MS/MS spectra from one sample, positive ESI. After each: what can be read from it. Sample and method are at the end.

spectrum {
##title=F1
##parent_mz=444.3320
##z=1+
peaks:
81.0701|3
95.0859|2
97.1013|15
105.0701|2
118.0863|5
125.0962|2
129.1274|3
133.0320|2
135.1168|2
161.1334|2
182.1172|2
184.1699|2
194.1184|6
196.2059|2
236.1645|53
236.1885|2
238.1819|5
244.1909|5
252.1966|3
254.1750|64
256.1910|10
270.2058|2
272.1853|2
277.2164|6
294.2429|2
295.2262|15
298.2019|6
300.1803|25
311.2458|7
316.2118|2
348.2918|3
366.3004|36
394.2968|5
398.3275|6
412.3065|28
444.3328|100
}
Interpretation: C24H46NO6+; most likely C24H45NO6 as [M+H]+. No structure assigned. Confidence 0.74. tR 258 s.
Fragment ions: 97.1013: C7H13+; 118.0863: C5H12NO2+; 194.1184: C11H16NO2+; 236.1645: C14H22NO2+; 244.1909: C13H26NO3+; 252.1966: C15H26NO2+; 254.1750: C14H24NO3+; 256.1910: C14H26NO3+; 295.2262: C18H31O3+; 298.2019: C16H28NO4+; 300.1803: C15H26NO5+; 348.2918: C22H38NO2+ loss of C2H8O4; 366.3004: C22H40NO3+ loss of C2H6O3; 394.2968: C23H40NO4+ loss of CH6O2; 398.3275: C23H44NO4+ loss of CH2O2; 412.3065: C23H42NO5+ loss of CH4O; 444.3328: C24H46NO6+ (precursor)

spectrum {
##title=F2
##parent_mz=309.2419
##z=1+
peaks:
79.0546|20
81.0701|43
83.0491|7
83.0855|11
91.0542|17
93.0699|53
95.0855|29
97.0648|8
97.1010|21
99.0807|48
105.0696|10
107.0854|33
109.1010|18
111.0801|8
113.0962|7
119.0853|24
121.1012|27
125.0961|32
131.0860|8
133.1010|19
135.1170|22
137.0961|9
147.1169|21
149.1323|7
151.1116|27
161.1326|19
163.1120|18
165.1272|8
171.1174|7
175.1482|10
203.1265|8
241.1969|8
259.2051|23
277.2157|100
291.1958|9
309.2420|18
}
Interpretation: Level 3: related to FA 18:3;O, with +CH2 (+14.0157 Da). That gives C19H32O3 ([M+H]+). The formula is firmer than the structure. tR 267 s.
Fragment ions: 79.0546: C6H7+; 81.0701: C6H9+; 83.0491: C5H7O+; 83.0855: C6H11+; 91.0542: C7H7+; 93.0699: C7H9+; 95.0855: C7H11+; 97.0648: C6H9O+; 97.1010: C7H13+; 99.0807: C6H11O+; 105.0696: C8H9+; 107.0854: C8H11+; 109.1010: C8H13+; 111.0801: C7H11O+; 113.0962: C7H13O+; 119.0853: C9H11+; 121.1012: C9H13+; 125.0961: C8H13O+; 131.0860: C10H11+; 133.1010: C10H13+; 135.1170: C10H15+; 137.0961: C9H13O+; 147.1169: C11H15+; 149.1323: C11H17+; 151.1116: C10H15O+; 161.1326: C12H17+; 163.1120: C11H15O+; 165.1272: C11H17O+; 175.1482: C13H19+; 277.2157: C18H29O2+ loss of CH4O; 309.2420: C19H33O3+ (precursor)

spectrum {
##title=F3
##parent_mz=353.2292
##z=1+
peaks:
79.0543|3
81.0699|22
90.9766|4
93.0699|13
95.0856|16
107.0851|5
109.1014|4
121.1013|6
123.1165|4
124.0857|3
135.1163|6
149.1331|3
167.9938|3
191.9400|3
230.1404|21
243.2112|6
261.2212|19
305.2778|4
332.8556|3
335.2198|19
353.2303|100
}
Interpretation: C18H34NaO5+; most likely C18H34O5 as [M+Na]+. No structure assigned. Confidence 0.91. tR 268 s.
Fragment ions: 79.0543: C6H7+; 81.0699: C6H9+; 93.0699: C7H9+; 95.0856: C7H11+; 107.0851: C8H11+; 109.1014: C8H13+; 121.1013: C9H13+; 123.1165: C9H15+; 135.1163: C10H15+; 149.1331: C11H17+; 261.2212: C18H29O+ loss of H5NaO4; 335.2198: C18H32NaO4+ loss of H2O; 353.2303: C18H34NaO5+ (precursor)

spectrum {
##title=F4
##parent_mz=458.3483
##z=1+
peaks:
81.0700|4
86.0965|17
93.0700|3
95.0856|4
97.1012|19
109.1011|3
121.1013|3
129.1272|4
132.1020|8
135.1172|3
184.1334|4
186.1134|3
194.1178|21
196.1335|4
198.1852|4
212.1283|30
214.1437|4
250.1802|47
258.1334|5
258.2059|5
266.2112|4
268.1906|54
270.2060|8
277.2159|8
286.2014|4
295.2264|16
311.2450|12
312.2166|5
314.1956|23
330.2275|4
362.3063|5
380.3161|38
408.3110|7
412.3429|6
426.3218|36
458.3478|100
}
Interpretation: Ion C25H48NO6+; neutral C25H47NO6, RDBE 3; structure open. tR 269 s.
Fragment ions: 81.0700: C6H9+; 86.0965: C5H12N+; 93.0700: C7H9+; 95.0856: C7H11+; 97.1012: C7H13+; 109.1011: C8H13+; 121.1013: C9H13+; 129.1272: C8H17O+; 132.1020: C6H14NO2+; 135.1172: C10H15+; 184.1334: C10H18NO2+; 186.1134: C9H16NO3+; 194.1178: C11H16NO2+; 196.1335: C11H18NO2+; 198.1852: C12H24NO+; 212.1283: C11H18NO3+; 214.1437: C11H20NO3+; 250.1802: C15H24NO2+; 258.1334: C12H20NO5+; 258.2059: C14H28NO3+; 266.2112: C16H28NO2+; 268.1906: C15H26NO3+; 270.2060: C15H28NO3+; 286.2014: C15H28NO4+; 295.2264: C18H31O3+; 312.2166: C17H30NO4+; 314.1956: C16H28NO5+; 330.2275: C17H32NO5+; 362.3063: C23H40NO2+ loss of C2H8O4; 380.3161: C23H42NO3+ loss of C2H6O3; 408.3110: C24H42NO4+ loss of CH6O2; 412.3429: C24H46NO4+ loss of CH2O2; 426.3218: C24H44NO5+ loss of CH4O; 458.3478: C25H48NO6+ (precursor)

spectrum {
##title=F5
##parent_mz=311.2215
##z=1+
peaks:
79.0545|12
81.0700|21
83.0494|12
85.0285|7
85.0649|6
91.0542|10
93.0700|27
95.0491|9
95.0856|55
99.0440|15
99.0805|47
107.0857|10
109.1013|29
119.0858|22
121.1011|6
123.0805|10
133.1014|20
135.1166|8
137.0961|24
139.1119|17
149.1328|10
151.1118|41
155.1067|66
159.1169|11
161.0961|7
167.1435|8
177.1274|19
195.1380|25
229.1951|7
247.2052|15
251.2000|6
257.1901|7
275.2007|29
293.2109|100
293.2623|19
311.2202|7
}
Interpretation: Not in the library, but it fragments like FA 18:2;O offset by +13.9793 = +O -H2. Ion C18H31O4+, neutral C18H30O4. Treat the relationship as a lead only. tR 281 s.
Fragment ions: 79.0545: C6H7+; 81.0700: C6H9+; 93.0700: C7H9+; 95.0491: C6H7O+; 95.0856: C7H11+; 99.0805: C6H11O+; 107.0857: C8H11+; 109.1013: C8H13+; 119.0858: C9H11+; 121.1011: C9H13+; 123.0805: C8H11O+; 133.1014: C10H13+; 135.1166: C10H15+; 137.0961: C9H13O+; 139.1119: C9H15O+; 149.1328: C11H17+; 151.1118: C10H15O+; 159.1169: C12H15+; 161.0961: C11H13O+; 167.1435: C11H19O+; 177.1274: C12H17O+; 195.1380: C12H19O2+; 247.2052: C17H27O+ loss of CH2O2 + H2O; 257.1901: C18H25O+ loss of 3 H2O; 275.2007: C18H27O2+ loss of 2 H2O; 293.2109: C18H29O3+ loss of H2O; 311.2202: C18H31O4+ (precursor)

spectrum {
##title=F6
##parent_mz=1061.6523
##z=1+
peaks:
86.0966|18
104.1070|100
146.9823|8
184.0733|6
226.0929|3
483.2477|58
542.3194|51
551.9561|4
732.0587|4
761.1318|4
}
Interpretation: The ion is C52H100N2NaO14P2+. Likely class: Glycerophospholipids. Confidence 0.91. tR 304 s.
Fragment ions: 86.0966: C5H12N+; 104.1070: C5H14NO+; 146.9823: C2H5NaO4P+

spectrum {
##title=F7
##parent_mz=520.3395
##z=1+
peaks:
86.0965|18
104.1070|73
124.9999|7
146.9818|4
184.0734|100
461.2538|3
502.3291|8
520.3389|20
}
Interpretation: The ion is C26H51NO7P+. Likely class: Glycerophospholipids. Confidence 1.00. tR 305 s.
Fragment ions: 86.0965: C5H12N+; 104.1070: C5H14NO+; 124.9999: C2H6O4P+; 184.0734: C5H15NO4P+; 502.3291: C26H49NO6P+ loss of H2O; 520.3389: C26H51NO7P+ (precursor)

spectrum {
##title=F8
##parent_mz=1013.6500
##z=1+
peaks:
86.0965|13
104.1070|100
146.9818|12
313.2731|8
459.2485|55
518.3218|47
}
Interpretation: The ion is C48H100N2NaO14P2+. Likely class: Glycerophospholipids. Confidence 0.99. tR 309 s.
Fragment ions: 86.0965: C5H12N+; 104.1070: C5H14NO+; 146.9818: C2H5NaO4P+

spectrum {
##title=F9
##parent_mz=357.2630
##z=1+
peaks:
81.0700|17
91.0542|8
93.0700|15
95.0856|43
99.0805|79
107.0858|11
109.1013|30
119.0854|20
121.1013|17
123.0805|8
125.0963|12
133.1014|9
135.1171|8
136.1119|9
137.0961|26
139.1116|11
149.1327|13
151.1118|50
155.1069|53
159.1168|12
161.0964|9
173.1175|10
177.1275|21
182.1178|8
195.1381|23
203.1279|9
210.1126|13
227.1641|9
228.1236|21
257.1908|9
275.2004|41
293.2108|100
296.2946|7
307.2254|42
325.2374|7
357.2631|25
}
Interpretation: C20H37O5+; most likely C20H36O5 as [M+H]+. No structure assigned. Confidence 0.95. tR 311 s.
Fragment ions: 81.0700: C6H9+; 91.0542: C7H7+; 93.0700: C7H9+; 95.0856: C7H11+; 99.0805: C6H11O+; 107.0858: C8H11+; 109.1013: C8H13+; 119.0854: C9H11+; 121.1013: C9H13+; 123.0805: C8H11O+; 125.0963: C8H13O+; 133.1014: C10H13+; 135.1171: C10H15+; 137.0961: C9H13O+; 139.1116: C9H15O+; 149.1327: C11H17+; 151.1118: C10H15O+; 155.1069: C9H15O2+; 159.1168: C12H15+; 161.0964: C11H13O+; 173.1175: C9H17O3+; 177.1275: C12H17O+; 195.1381: C12H19O2+; 203.1279: C10H19O4+; 227.1641: C13H23O3+; 257.1908: C18H25O+; 275.2004: C18H27O2+ loss of C2H10O3; 293.2108: C18H29O3+ loss of C2H8O2; 307.2254: C19H31O3+ loss of CH6O2; 325.2374: C19H33O4+ loss of CH4O; 357.2631: C20H37O5+ (precursor)

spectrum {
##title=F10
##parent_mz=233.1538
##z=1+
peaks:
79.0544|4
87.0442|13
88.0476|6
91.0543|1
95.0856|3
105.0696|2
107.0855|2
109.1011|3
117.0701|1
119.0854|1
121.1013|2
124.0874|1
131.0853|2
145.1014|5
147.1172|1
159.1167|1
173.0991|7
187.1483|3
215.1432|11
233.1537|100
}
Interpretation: The ion is C15H21O2+. Confidence 1.00. tR 313 s.
Fragment ions: 79.0544: C6H7+; 87.0442: C4H7O2+; 91.0543: C7H7+; 95.0856: C7H11+; 105.0696: C8H9+; 107.0855: C8H11+; 109.1011: C8H13+; 117.0701: C9H9+; 119.0854: C9H11+; 121.1013: C9H13+; 131.0853: C10H11+; 145.1014: C11H13+ loss of C4H8O2; 147.1172: C11H15+ loss of C4H6O2; 159.1167: C12H15+ loss of C3H6O2; 187.1483: C14H19+ loss of CH2O2; 215.1432: C15H19O+ loss of H2O; 233.1537: C15H21O2+ (precursor)
Chance of each structure for C15H20O2 [M+H]+: CC1CC2CC1C1C3CC(C4COC(=O)C43)C21, p=0.08; O=C(O)C12CC3C4CC5CC3C(C1)C(C5)C4C2, p=0.07; CC1CC2CC1C1C3CC(C4C(=O)OCC34)C21, p=0.06; C=C1C(=O)OC2CC3(C)CCCC(=C)C3CC12, p=0.06; not listed, p=0.73

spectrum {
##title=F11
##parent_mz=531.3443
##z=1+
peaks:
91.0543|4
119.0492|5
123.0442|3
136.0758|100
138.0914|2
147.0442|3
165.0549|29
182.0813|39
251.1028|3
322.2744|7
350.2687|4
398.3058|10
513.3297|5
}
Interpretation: C30H47N2O6+; most likely C30H46N2O6 as [M+H]+. No structure assigned. Likely class: Carboxylic acids and derivatives. Confidence 1.00. tR 316 s.
Fragment ions: 119.0492: C8H7O+; 136.0758: C8H10NO+; 165.0549: C9H9O3+; 182.0813: C9H12NO3+; 322.2744: C20H36NO2+; 398.3058: C26H40NO2+; 513.3297: C30H45N2O5+ loss of H2O
Chance of each structure for C30H46N2O6 [M+H]+: CCCCCC=CCC=CCCCCCCCC(=O)NC(CO)C(=O)NC(Cc1ccc(O)cc1)C(=O)O (in silico), p=0.13; CCCCCC=CCC=CCCCCCCCC(=O)NC(Cc1ccc(O)cc1)C(=O)NC(CO)C(=O)O (in silico), p=0.10; not listed, p=0.77

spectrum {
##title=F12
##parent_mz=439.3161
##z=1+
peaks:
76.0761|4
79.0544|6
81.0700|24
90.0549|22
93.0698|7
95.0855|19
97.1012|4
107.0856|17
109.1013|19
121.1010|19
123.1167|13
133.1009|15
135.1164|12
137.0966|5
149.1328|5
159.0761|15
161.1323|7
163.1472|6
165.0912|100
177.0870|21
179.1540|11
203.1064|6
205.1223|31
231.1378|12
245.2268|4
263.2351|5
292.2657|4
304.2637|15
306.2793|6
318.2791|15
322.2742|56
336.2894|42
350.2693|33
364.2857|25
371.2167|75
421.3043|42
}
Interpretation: C24H43N2O5+; most likely C24H42N2O5 as [M+H]+. No structure assigned. Likely class: Carboxylic acids and derivatives. Confidence 0.97. tR 317 s.
Fragment ions: 79.0544: C6H7+; 81.0700: C6H9+; 90.0549: C3H8NO2+; 93.0698: C7H9+; 95.0855: C7H11+; 107.0856: C8H11+; 109.1013: C8H13+; 121.1010: C9H13+; 123.1167: C9H15+; 133.1009: C10H13+; 135.1164: C10H15+; 137.0966: C9H13O+; 149.1328: C11H17+; 159.0761: C6H11N2O3+; 161.1323: C12H17+; 163.1472: C12H19+; 165.0912: C10H13O2+; 177.0870: C6H13N2O4+; 179.1540: C11H19N2+; 203.1064: C13H15O2+; 205.1223: C13H17O2+; 231.1378: C15H19O2+; 304.2637: C20H34NO+; 306.2793: C20H36NO+; 318.2791: C21H36NO+; 322.2742: C20H36NO2+; 336.2894: C21H38NO2+; 350.2693: C21H36NO3+ loss of C3H7NO2; 364.2857: C22H38NO3+ loss of C2H5NO2; 421.3043: C24H41N2O4+ loss of H2O

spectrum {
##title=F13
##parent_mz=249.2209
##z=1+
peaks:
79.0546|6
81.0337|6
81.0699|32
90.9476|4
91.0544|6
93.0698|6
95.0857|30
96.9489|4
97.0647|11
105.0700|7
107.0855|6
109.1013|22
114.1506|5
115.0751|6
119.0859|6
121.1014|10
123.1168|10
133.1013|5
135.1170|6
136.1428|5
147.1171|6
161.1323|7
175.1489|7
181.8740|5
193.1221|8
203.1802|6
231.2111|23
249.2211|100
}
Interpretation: The ion is C17H29O+. Confidence 1.00. tR 319 s.
Fragment ions: 79.0546: C6H7+; 81.0337: C5H5O+; 81.0699: C6H9+; 91.0544: C7H7+; 93.0698: C7H9+; 95.0857: C7H11+; 97.0647: C6H9O+; 105.0700: C8H9+; 107.0855: C8H11+; 109.1013: C8H13+; 119.0859: C9H11+; 121.1014: C9H13+; 123.1168: C9H15+; 133.1013: C10H13+; 135.1170: C10H15+; 147.1171: C11H15+; 161.1323: C12H17+ loss of C5H12O; 175.1489: C13H19+ loss of C4H10O; 203.1802: C15H23+ loss of C2H6O; 231.2111: C17H27+ loss of H2O; 249.2211: C17H29O+ (precursor)

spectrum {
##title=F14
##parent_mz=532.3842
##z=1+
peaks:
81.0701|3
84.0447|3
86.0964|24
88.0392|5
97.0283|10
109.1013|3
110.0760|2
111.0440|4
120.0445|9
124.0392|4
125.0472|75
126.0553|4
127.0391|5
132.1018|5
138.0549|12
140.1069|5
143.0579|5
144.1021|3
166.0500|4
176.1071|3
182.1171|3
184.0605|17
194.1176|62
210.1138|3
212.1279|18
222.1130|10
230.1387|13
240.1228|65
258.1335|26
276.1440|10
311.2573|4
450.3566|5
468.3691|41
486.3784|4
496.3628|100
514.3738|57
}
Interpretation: C28H54NO8+; most likely C28H53NO8 as [M+H]+. No structure assigned. Confidence 0.95. tR 320 s.
Fragment ions: 86.0964: C5H12N+; 88.0392: C3H6NO2+; 97.0283: C5H5O2+; 120.0445: C7H6NO+; 125.0472: C6H7NO2+•; 127.0391: C6H7O3+; 132.1018: C6H14NO2+; 138.0549: C7H8NO2+; 140.1069: C8H14NO+; 184.0605: C8H10NO4+; 194.1176: C11H16NO2+; 212.1279: C11H18NO3+; 222.1130: C12H16NO3+; 230.1387: C11H20NO4+; 240.1228: C12H18NO4+; 258.1335: C12H20NO5+; 276.1440: C12H22NO6+; 311.2573: C19H35O3+; 450.3566: C27H48NO4+ loss of CH6O4; 468.3691: C27H50NO5+ loss of CH2O2 + H2O; 496.3628: C28H50NO6+ loss of 2 H2O; 514.3738: C28H52NO7+ loss of H2O

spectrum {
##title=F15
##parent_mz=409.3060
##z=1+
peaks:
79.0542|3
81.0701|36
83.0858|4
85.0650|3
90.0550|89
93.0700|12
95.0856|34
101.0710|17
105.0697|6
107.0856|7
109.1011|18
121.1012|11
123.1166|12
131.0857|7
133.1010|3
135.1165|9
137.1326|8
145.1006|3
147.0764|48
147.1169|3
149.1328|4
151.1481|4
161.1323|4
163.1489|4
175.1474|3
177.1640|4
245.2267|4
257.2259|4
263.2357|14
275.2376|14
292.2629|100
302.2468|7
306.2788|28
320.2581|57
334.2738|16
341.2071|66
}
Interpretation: C23H41N2O4+; most likely C23H40N2O4 as [M+H]+. No structure assigned. Likely class: Carboxylic acids and derivatives. Confidence 0.93. tR 321 s.
Fragment ions: 81.0701: C6H9+; 83.0858: C6H11+; 90.0550: C3H8NO2+; 93.0700: C7H9+; 95.0856: C7H11+; 101.0710: C4H9N2O+; 105.0697: C8H9+; 107.0856: C8H11+; 109.1011: C8H13+; 121.1012: C9H13+; 123.1166: C9H15+; 131.0857: C10H11+; 135.1165: C10H15+; 137.1326: C10H17+; 147.0764: C5H11N2O3+; 245.2267: C18H29+; 263.2357: C18H31O+; 275.2376: C19H31O+; 292.2629: C19H34NO+; 302.2468: C20H32NO+; 306.2788: C20H36NO+; 320.2581: C20H34NO2+ loss of C3H7NO2; 334.2738: C21H36NO2+ loss of C2H5NO2

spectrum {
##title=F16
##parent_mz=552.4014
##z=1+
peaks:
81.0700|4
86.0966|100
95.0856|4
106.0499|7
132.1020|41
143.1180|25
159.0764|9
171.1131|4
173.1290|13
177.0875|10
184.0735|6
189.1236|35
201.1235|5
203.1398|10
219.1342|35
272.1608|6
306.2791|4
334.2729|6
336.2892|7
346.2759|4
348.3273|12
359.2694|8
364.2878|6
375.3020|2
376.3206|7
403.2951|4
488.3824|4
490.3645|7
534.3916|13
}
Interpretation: C30H54N3O6+; most likely C30H53N3O6 as [M+H]+. No structure assigned. Confidence 0.96. tR 324 s.
Fragment ions: 86.0966: C5H12N+; 95.0856: C7H11+; 106.0499: C3H8NO3+; 132.1020: C6H14NO2+; 143.1180: C7H15N2O+; 159.0764: C6H11N2O3+; 173.1290: C8H17N2O2+; 177.0875: C6H13N2O4+; 189.1236: C8H17N2O3+; 201.1235: C9H17N2O3+; 203.1398: C9H19N2O3+; 219.1342: C9H19N2O4+; 272.1608: C12H22N3O4+; 306.2791: C20H36NO+; 334.2729: C21H36NO2+; 336.2892: C21H38NO2+; 346.2759: C22H36NO2+; 348.3273: C23H42NO+; 359.2694: C22H35N2O2+; 376.3206: C24H42NO2+; 490.3645: C28H48N3O4+ loss of C2H6O2; 534.3916: C30H52N3O5+ loss of H2O

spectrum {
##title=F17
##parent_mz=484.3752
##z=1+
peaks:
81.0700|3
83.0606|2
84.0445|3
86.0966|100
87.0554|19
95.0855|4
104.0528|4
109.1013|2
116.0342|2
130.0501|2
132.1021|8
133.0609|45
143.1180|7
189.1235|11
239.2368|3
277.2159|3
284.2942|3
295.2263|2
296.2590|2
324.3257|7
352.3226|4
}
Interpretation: C26H50N3O5+; most likely C26H49N3O5 as [M+H]+. No structure assigned. Confidence 0.99. tR 329 s.
Fragment ions: 86.0966: C5H12N+; 87.0554: C3H7N2O+; 132.1021: C6H14NO2+; 133.0609: C4H9N2O3+; 143.1180: C7H15N2O+; 189.1235: C8H17N2O3+; 324.3257: C21H42NO+

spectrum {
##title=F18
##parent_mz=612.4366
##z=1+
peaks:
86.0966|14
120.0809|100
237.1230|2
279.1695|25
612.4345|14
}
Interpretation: The ion is C36H58N3O5+. Confidence 0.99. tR 338 s.
Fragment ions: 86.0966: C5H12N+; 120.0809: C8H10N+; 279.1695: C15H23N2O3+; 612.4345: C36H58N3O5+ (precursor)

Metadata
Sample origin: Zea mays, Bacillus subtilis
MS platform: Q-Exactive
Preparation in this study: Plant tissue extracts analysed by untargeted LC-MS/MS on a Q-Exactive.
Run details: material: seed; time: time point T4
Study: Corn Time Laps II
MassIVE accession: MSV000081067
